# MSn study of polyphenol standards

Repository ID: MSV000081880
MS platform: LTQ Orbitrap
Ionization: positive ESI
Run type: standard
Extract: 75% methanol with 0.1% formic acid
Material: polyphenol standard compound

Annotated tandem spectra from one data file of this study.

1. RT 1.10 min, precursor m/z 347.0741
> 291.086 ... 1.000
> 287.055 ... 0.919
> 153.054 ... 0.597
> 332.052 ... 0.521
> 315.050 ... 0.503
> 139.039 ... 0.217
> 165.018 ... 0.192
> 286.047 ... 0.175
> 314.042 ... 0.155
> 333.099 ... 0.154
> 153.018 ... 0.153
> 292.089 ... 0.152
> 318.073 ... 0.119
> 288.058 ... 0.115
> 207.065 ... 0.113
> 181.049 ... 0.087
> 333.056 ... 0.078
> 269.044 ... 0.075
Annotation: Syringetin, C17H14O8, [M+H]+, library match (level 2). SMILES c1c(O)cc2oc(-c3cc(OC)c(O)c(OC)c3)c(O)c(=O)c2c1O No standard was run, so an isomer is possible.
Fragment ions: 315.050 C16H11O7+ loss of CH4O | 291.086 C15H15O6+ loss of C2O2 | 287.055 C15H11O6+ loss of C2H4O2 | 269.044 C15H9O5+ loss of C2H6O3 | 207.065 C11H11O4+ | 181.049 C9H9O4+ | 165.018 C8H5O4+ | 153.054 C8H9O3+ | 153.018 C7H5O4+ | 139.039 C7H7O3+

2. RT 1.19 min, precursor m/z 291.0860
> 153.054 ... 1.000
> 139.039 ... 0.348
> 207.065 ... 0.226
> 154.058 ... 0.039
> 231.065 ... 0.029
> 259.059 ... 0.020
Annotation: Likely formula C15H14O6 ([M+H]+, ion C15H15O6+).
Fragment ions: 207.065 C11H11O4+ loss of C4H4O2 | 153.054 C8H9O3+ | 139.039 C7H7O3+
